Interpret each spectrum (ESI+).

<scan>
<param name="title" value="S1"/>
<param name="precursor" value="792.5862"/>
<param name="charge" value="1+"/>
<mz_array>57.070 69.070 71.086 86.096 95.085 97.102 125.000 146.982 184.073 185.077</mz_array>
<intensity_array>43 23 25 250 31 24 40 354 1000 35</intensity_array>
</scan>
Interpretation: [M+H]+ of PC O-38:6, C46H82NO7P. Observed at 366 s.
Assigned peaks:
  m/z 57.070 C4H9+
  m/z 86.096 C5H12N+
  m/z 184.073 C5H15NO4P+

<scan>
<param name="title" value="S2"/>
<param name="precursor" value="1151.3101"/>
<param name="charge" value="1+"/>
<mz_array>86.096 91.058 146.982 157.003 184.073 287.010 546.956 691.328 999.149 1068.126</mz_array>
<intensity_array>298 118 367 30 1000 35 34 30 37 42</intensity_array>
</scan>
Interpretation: No annotation. Observed at 371 s.

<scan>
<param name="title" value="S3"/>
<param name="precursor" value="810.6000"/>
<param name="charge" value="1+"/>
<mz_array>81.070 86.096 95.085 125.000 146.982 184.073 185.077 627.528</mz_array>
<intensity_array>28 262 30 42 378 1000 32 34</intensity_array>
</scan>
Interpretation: Ion formula C44H86NNaO8P+; adduct and structure open. Class: Glycerophospholipids. Observed at 395 s.
Assigned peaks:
  m/z 86.096 C5H12N+
  m/z 146.982 C2H5NaO4P+

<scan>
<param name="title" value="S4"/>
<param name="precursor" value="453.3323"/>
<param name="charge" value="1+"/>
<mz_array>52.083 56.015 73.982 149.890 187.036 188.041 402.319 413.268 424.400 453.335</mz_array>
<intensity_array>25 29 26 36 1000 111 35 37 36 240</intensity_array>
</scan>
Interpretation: Not annotated. Observed at 398 s.

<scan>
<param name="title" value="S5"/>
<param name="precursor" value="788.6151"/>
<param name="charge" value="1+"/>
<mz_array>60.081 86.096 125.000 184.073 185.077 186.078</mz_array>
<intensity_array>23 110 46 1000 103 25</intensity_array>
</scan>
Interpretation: Fragments are those of a phosphatidylcholine. Mass fits PC 36:1, C44H86NO8P, as [M+H]+. Observed at 438 s.
Assigned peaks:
  m/z 86.096 C5H12N+
  m/z 125.000 C2H6O4P+
  m/z 184.073 C5H15NO4P+

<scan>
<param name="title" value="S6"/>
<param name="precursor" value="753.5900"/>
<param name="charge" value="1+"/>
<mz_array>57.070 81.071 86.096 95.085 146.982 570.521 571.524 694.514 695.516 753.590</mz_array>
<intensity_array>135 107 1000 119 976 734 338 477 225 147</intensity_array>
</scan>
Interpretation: Ion formula C41H83N2NaO6P+; adduct and structure open. Class: Sphingolipids. Observed at 459 s.
Assigned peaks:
  m/z 57.070 C4H9+
  m/z 81.071 C6H9+
  m/z 86.096 C5H12N+
  m/z 95.085 C7H11+
  m/z 146.982 C2H5NaO4P+
  m/z 694.514 C38H74NNaO6P+ loss of C3H9N
  m/z 753.590 C41H83N2NaO6P+ (precursor)

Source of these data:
Acquired on: Q Exactive
This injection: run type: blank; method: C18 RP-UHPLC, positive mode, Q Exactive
Title: ONR HumanStudy
Tags: Sleep
